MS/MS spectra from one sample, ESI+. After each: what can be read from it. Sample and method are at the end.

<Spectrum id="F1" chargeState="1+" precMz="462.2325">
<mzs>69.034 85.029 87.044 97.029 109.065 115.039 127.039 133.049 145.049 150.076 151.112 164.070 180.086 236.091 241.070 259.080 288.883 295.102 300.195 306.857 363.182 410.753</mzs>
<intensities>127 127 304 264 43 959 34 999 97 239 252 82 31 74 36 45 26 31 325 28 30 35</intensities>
<ion>"C4H5O+" "C4H5O2+" "C4H7O2+" "C5H5O2+" "C7H9O+" "C5H7O3+" "" "C5H9O4+" "C6H9O4+" "C5H12NO4+" "C10H15O+" "C9H10NO2+" "" "C12H14NO4+" "" "C11H15O7+" "" "" "C19H26NO2+ (C2H10O8 lost)" "" "" ""</ion>
</Spectrum>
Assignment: The ion is C21H36NO10+. Eluted at 315 s.

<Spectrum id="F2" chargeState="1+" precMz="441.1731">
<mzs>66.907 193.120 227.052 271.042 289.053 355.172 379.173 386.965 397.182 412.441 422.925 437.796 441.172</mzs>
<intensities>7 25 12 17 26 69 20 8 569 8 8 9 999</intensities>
<ion>"" "C10H18NaO2+" "" "" "C9H14NaO9+ (C10H16O lost)" "C16H28NaO7+ (C3H2O3 lost)" "" "" "C18H30NaO8+ (CO2 lost)" "" "" "" "C19H30NaO10+ (precursor)"</ion>
</Spectrum>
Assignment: Ion C19H30NaO10+, likely [M+Na]+ of C19H30O10; structure open. Eluted at 318 s.

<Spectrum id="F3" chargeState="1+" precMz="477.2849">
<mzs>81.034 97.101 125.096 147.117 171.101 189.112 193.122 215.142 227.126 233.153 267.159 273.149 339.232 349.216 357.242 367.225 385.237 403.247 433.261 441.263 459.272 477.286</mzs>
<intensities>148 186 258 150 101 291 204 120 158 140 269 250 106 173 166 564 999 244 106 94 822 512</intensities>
<ion>"C5H5O+" "C7H13+" "C8H13O+" "C11H15+" "C9H15O3+" "C9H17O4+" "C12H17O2+" "" "" "C15H21O2+" "C15H23O4+" "C17H21O3+" "C23H31O2+ (C4H10O5 lost)" "C24H29O2+ (C3H12O5 lost)" "C23H33O3+ (C4H8O4 lost)" "" "C24H33O4+ (C3H8O3 lost)" "C24H35O5+ (C3H6O2 lost)" "" "C27H37O5+ (2 H2O lost)" "C27H39O6+ (H2O lost)" "C27H41O7+ (precursor)"</ion>
</Spectrum>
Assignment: The ion is C27H41O7+. Eluted at 331 s.

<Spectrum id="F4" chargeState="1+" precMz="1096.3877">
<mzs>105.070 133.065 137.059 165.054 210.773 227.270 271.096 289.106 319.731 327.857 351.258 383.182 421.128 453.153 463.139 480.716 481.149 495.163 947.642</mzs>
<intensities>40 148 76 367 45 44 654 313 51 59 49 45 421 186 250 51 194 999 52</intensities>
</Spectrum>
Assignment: No confident match or formula. Eluted at 327 s.

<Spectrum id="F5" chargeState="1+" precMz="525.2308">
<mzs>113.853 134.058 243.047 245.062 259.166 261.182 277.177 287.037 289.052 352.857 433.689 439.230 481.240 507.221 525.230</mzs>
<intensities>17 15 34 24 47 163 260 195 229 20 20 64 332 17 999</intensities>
<ion>"" "" "C8H12NaO7+" "" "C15H24NaO2+" "C15H26NaO2+" "C15H26NaO3+" "C9H12NaO9+" "C9H14NaO9+" "" "" "C21H36NaO8+ (C3H2O3 lost)" "C23H38NaO9+ (CO2 lost)" "C24H36NaO10+ (H2O lost)" "C24H38NaO11+ (precursor)"</ion>
</Spectrum>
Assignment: Ion C24H38NaO11+, likely [M+Na]+ of C24H38O11; structure open. Eluted at 318 s.

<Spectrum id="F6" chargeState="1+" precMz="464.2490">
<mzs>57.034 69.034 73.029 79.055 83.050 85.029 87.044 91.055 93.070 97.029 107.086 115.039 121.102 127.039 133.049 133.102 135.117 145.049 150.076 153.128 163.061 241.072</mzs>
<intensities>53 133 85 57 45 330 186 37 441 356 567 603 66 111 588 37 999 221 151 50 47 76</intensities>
<ion>"" "C4H5O+" "" "C6H7+" "" "C4H5O2+" "C4H7O2+" "" "C7H9+" "C5H5O2+" "C8H11+" "C5H7O3+" "" "C6H7O3+" "C5H9O4+" "" "C10H15+" "C6H9O4+" "C5H12NO4+" "C10H17O+" "C6H11O5+" ""</ion>
</Spectrum>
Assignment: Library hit: CC1(C)C2CC=C(COC3OC(COC4OCC(O)(CO)C4O)C(O)C(O)C3O)C1C2; C21H34O10; [M+NH4]+. Could also be [(1S,5R)-6,6-Dimethylbicyclo[3.1.1]hept-2-en-2-yl]methyl 6-O-alpha-L-arabinopyranosyl-beta-D-glucopyranoside (CC1(C)C2CC=C(COC3OC(COC4OCC(O)C(O)C4O)C(O)C(O)C3O)C1C2). (Lipids and lipid-like molecules > Prenol lipids). Eluted at 316 s.

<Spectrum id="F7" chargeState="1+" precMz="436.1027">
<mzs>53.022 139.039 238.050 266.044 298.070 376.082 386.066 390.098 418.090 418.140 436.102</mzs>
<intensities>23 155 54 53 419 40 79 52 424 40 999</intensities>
<ion>"" "C7H7O3+" "C14H8NO3+ (C9H10O5 lost)" "C15H8NO4+ (C8H10O4 lost)" "C16H12NO5+ (C7H6O3 lost)" "C21H14NO6+ (C2H4O2 lost)" "C22H12NO6+ (CH6O2 lost)" "C22H16NO6+ (CH2O2 lost)" "C23H16NO7+ (H2O lost)" "" "C23H18NO8+ (precursor)"</ion>
</Spectrum>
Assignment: Best ion formula, uncertain: C23H18NO8+. Likely class: Benzopyrans. Eluted at 334 s.

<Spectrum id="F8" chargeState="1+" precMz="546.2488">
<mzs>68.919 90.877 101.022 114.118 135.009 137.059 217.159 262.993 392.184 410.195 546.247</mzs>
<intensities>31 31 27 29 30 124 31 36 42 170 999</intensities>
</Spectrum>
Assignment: No confident match or formula. Eluted at 342 s.

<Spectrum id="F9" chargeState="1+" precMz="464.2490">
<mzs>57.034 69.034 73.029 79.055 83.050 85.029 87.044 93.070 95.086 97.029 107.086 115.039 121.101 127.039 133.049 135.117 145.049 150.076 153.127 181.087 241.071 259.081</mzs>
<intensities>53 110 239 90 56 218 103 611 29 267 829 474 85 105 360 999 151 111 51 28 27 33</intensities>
<ion>"C3H5O+" "C4H5O+" "C3H5O2+" "C6H7+" "" "C4H5O2+" "C4H7O2+" "C7H9+" "C7H11+" "C5H5O2+" "C8H11+" "C5H7O3+" "" "C6H7O3+" "C5H9O4+" "C10H15+" "C6H9O4+" "C5H12NO4+" "" "" "" ""</ion>
</Spectrum>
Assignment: Level 3: C21H34O10 | [M+NH4]+ | CC1(C)C2CC=C(COC3OC(COC4OCC(O)(CO)C4O)C(O)C(O)C3O)C1C2 or isomer The isomer [(1S,5R)-6,6-Dimethylbicyclo[3.1.1]hept-2-en-2-yl]methyl 6-O-alpha-L-arabinopyranosyl-beta-D-glucopyranoside (CC1(C)C2CC=C(COC3OC(COC4OCC(O)C(O)C4O)C(O)C(O)C3O)C1C2) fits about as well. Belongs to Lipids and lipid-like molecules / Prenol lipids. Eluted at 317 s.

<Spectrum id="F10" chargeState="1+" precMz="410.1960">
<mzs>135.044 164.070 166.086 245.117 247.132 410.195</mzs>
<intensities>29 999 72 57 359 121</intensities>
<ion>"" "C9H10NO2+" "C9H12NO2+" "C15H17O3+ (C9H11NO2 lost)" "C15H19O3+ (C9H9NO2 lost)" "C24H28NO5+ (precursor)"</ion>
</Spectrum>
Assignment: Ion C24H28NO5+, likely [M+H]+ of C24H27NO5; structure open. Eluted at 334 s.
Candidates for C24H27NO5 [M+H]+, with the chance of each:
  CCCCc1cc(=O)oc2c(C)c3c(cc12)CN(c1ccc(OC)c(OC)c1)CO3 30%
  CCCCc1cc(=O)oc2c(C)c3c(cc12)CN(c1cc(OC)cc(OC)c1)CO3 7%
  Cc1cc(C(C)(C)C)ccc1OC(=O)C1CC(=O)N(c2ccc3c(c2)OCCO3)C1 7%
  something else 56%

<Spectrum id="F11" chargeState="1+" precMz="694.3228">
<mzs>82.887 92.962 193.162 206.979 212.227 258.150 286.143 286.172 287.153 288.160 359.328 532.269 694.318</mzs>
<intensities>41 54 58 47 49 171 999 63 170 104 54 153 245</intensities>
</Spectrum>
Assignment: Unassigned. Eluted at 327 s.

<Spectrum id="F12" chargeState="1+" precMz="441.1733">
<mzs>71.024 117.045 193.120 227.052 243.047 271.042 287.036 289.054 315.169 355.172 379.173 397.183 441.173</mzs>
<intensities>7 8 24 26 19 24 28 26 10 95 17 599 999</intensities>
<ion>"" "" "" "C8H12NaO6+" "" "" "C9H12NaO9+ (C10H18O lost)" "C9H14NaO9+ (C10H16O lost)" "" "C16H28NaO7+ (C3H2O3 lost)" "" "C18H30NaO8+ (CO2 lost)" "C19H30NaO10+ (precursor)"</ion>
</Spectrum>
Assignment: Ion C19H30NaO10+, likely [M+Na]+ of C19H30O10; structure open. Eluted at 320 s.

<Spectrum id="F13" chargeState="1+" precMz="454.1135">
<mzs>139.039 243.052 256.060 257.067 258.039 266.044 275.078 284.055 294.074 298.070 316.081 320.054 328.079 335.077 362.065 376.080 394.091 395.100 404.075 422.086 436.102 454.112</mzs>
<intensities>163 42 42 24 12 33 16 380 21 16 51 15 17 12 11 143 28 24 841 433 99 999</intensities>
<ion>"C7H7O3+" "" "C14H10NO4+ (C9H10O5 lost)" "" "" "" "" "C15H10NO5+ (C8H10O4 lost)" "" "" "C16H14NO6+ (C7H6O3 lost)" "" "" "" "" "C21H14NO6+ (C2H6O3 lost)" "" "" "C22H14NO7+ (CH6O2 lost)" "C22H16NO8+ (CH4O lost)" "C23H18NO8+ (H2O lost)" "C23H20NO9+ (precursor)"</ion>
</Spectrum>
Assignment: The ion is C23H20NO9+. Eluted at 329 s.

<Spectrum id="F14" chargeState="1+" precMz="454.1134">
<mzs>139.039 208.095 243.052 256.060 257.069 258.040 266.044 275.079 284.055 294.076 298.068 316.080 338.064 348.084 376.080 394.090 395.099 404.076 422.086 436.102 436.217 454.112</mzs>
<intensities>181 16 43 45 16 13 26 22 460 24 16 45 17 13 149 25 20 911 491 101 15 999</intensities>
<ion>"C7H7O3+" "" "" "C14H10NO4+ (C9H10O5 lost)" "" "" "" "" "C15H10NO5+ (C8H10O4 lost)" "" "" "C16H14NO6+ (C7H6O3 lost)" "" "" "C21H14NO6+ (C2H6O3 lost)" "" "" "C22H14NO7+ (CH6O2 lost)" "C22H16NO8+ (CH4O lost)" "C23H18NO8+ (H2O lost)" "" "C23H20NO9+ (precursor)"</ion>
</Spectrum>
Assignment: The ion is C23H20NO9+. Eluted at 329 s.

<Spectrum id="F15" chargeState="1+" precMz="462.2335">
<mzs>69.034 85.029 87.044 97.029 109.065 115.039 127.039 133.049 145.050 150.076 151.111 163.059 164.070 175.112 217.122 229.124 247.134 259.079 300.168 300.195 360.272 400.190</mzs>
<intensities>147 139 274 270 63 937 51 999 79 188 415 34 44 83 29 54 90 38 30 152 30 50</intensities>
<ion>"C4H5O+" "C4H5O2+" "C4H7O2+" "C5H5O2+" "C7H9O+" "C5H7O3+" "C6H7O3+" "C5H9O4+" "C6H9O4+" "C5H12NO4+" "C10H15O+" "" "C9H10NO2+" "C12H15O+" "" "" "C15H19O3+" "" "" "C19H26NO2+ (C2H10O8 lost)" "" ""</ion>
</Spectrum>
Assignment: Ion C21H36NO10+, likely [M+NH4]+ of C21H32O10; structure open. Eluted at 318 s.
Candidates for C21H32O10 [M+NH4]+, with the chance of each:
  Cc1ccc(C(C)C)c(OC2OC(COC3OCC(O)(CO)C3O)C(O)C(O)C2O)c1 24%
  Cc1ccc(C(C)C)cc1OC1OC(COC2OCC(O)(CO)C2O)C(O)C(O)C1O (in silico) 6%
  something else 70%

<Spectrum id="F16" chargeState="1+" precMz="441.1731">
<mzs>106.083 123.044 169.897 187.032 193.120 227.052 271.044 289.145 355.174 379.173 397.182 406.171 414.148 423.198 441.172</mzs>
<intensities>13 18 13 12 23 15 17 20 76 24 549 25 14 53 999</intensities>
<ion>"" "" "" "" "C10H18NaO2+" "" "" "" "C18H27O7+ (CH3NaO3 lost)" "C18H28NaO7+ (CH2O3 lost)" "C18H30NaO8+ (CO2 lost)" "" "" "" "C19H30NaO10+ (precursor)"</ion>
</Spectrum>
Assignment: Ion C19H30NaO10+, likely [M+Na]+ of C19H30O10; structure open. Eluted at 321 s.

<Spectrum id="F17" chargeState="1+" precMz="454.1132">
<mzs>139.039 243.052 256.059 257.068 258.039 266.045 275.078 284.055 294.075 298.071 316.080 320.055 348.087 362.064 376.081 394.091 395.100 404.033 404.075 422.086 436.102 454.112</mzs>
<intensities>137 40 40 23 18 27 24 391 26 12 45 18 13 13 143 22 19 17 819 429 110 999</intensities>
<ion>"C7H7O3+" "" "" "" "" "" "" "C15H10NO5+ (C8H10O4 lost)" "" "" "C16H14NO6+ (C7H6O3 lost)" "" "" "" "C21H14NO6+ (C2H6O3 lost)" "" "" "" "C22H14NO7+ (CH6O2 lost)" "C22H16NO8+ (CH4O lost)" "C23H18NO8+ (H2O lost)" "C23H20NO9+ (precursor)"</ion>
</Spectrum>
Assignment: The ion is C23H20NO9+. Eluted at 330 s.

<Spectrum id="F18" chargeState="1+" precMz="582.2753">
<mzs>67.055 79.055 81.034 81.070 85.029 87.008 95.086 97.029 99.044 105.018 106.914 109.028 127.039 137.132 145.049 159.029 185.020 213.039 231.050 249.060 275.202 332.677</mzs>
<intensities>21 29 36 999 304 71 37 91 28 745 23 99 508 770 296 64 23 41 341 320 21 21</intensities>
<ion>"" "" "" "C6H9+" "C4H5O2+" "C3H3O3+" "" "C5H5O2+" "" "C3H5O4+" "" "C6H5O2+" "C6H7O3+" "C10H17+" "C6H9O4+" "C6H7O5+" "" "C9H9O6+" "C9H11O7+" "C9H13O8+" "" ""</ion>
</Spectrum>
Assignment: Ion C25H44NO14+, likely [M+NH4]+ of C25H40O14; structure open. Eluted at 335 s.

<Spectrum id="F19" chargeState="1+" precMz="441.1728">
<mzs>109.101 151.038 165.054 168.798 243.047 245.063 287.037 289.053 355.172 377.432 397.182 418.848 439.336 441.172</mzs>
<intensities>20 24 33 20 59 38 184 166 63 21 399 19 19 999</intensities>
<ion>"C8H13+" "C8H7O3+" "C9H9O3+" "" "C8H12NaO7+ (C11H18O3 lost)" "C8H14NaO7+ (C11H16O3 lost)" "C9H12NaO9+ (C10H18O lost)" "C9H14NaO9+ (C10H16O lost)" "C16H28NaO7+ (C3H2O3 lost)" "" "C18H30NaO8+ (CO2 lost)" "" "" "C19H30NaO10+ (precursor)"</ion>
</Spectrum>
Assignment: Ion C19H30NaO10+, likely [M+Na]+ of C19H30O10; structure open. Eluted at 314 s.
Candidates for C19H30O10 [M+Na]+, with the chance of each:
  CC(C)C1=CC(OC2OC(COC(=O)CC(=O)O)C(O)C(O)C2O)C(C)(O)CC1 17%
  C=CC(C)(O)CCC=C(C)COC1OC(COC(=O)CC(=O)O)C(O)C(O)C1O (in silico) 5%
  something else 78%

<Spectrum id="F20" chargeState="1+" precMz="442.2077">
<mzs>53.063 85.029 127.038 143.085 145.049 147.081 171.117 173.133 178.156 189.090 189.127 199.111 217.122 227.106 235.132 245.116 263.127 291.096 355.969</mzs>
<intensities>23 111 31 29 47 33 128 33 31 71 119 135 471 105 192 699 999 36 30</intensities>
<ion>"" "C4H5O2+" "" "" "C6H9O4+" "" "C13H15+" "" "" "C12H13O2+" "C13H17O+" "C14H15O+" "C14H17O2+" "C15H15O2+" "C14H19O3+" "C15H17O3+ (C6H15NO6 lost)" "C15H19O4+ (C6H13NO5 lost)" "" ""</ion>
</Spectrum>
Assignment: Ion C21H32NO9+, likely [M+NH4]+ of C21H28O9; structure open. Eluted at 331 s.

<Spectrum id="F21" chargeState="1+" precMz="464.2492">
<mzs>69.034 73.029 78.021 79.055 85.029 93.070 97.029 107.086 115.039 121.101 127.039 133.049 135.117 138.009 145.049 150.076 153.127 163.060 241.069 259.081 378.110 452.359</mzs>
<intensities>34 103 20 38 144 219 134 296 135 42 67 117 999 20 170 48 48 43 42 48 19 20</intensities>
<ion>"" "C3H5O2+" "" "" "C4H5O2+" "C7H9+" "C5H5O2+" "C8H11+" "C5H7O3+" "C9H13+" "C6H7O3+" "C5H9O4+" "C10H15+" "" "C6H9O4+" "C5H12NO4+" "C10H17O+" "C6H11O5+" "" "C11H15O7+" "" ""</ion>
</Spectrum>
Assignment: [M+NH4]+ of C21H34O10: CC1(C)C2CC=C(COC3OC(COC4OCC(O)(CO)C4O)C(O)C(O)C3O)C1C2, or an isomer much like it. Likely class: Prenol lipids. Eluted at 313 s.
Candidates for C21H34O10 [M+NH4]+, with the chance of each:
  CC1(C)C2CC=C(COC3OC(COC4OC(CO)C(O)C4O)C(O)C(O)C3O)C1C2 9%
  CC1(C)C2CC=C(COC3OC(COC4OCC(O)(CO)C4O)C(O)C(O)C3O)C1C2 9%
  CC1(C)C2C=C(COC3OC(COC4OCC(O)(CO)C4O)C(O)C(O)C3O)CC1C2 8%
  CC1(C)C2CC=C(COC3OC(COC4OCC(O)C(O)C4O)C(O)C(O)C3O)C1C2 5%
  something else 69%

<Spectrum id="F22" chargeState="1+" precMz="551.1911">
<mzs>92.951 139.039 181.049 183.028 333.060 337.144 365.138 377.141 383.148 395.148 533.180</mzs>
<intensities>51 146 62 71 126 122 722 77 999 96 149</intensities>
<ion>"" "C7H7O3+" "C9H9O4+" "C8H7O5+" "C16H13O8+" "C21H21O4+" "C22H21O5+ (C8H10O5 lost)" "" "C22H23O6+ (C8H8O4 lost)" "C23H23O6+ (C7H8O4 lost)" "C30H29O9+ (H2O lost)"</ion>
</Spectrum>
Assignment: Precursor ion composition C30H31O10+; no structure assigned. Eluted at 341 s.

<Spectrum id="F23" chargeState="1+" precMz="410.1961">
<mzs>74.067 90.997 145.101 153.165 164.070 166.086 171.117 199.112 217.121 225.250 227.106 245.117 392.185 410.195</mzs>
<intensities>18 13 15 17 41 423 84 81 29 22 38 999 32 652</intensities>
<ion>"" "" "" "" "C9H10NO2+" "C9H12NO2+" "C13H15+" "C14H15O+" "" "" "" "C15H17O3+ (C9H11NO2 lost)" "" "C24H28NO5+ (precursor)"</ion>
</Spectrum>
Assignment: Ion C24H28NO5+, likely [M+H]+ of C24H27NO5; structure open. Eluted at 326 s.
Candidates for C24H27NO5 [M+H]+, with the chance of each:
  CCCCc1cc(=O)oc2c(C)c3c(cc12)CN(c1ccc(OC)c(OC)c1)CO3 10%
  something else 90%

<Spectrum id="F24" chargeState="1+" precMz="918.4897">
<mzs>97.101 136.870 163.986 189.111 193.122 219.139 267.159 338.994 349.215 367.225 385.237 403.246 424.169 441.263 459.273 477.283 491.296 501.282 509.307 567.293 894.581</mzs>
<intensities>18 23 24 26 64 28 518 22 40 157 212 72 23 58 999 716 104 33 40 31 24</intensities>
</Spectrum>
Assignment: Unknown. Eluted at 332 s.

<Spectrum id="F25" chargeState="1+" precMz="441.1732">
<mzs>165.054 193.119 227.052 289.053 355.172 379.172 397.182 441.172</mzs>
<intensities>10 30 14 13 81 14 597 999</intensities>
<ion>"" "C10H18NaO2+" "" "" "C16H28NaO7+ (C3H2O3 lost)" "" "C18H30NaO8+ (CO2 lost)" "C19H30NaO10+ (precursor)"</ion>
</Spectrum>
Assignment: Ion C19H30NaO10+, likely [M+Na]+ of C19H30O10; structure open. Eluted at 317 s.

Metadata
Source: Neolitsea sericea
Instrument: Orbitrap Fusion
This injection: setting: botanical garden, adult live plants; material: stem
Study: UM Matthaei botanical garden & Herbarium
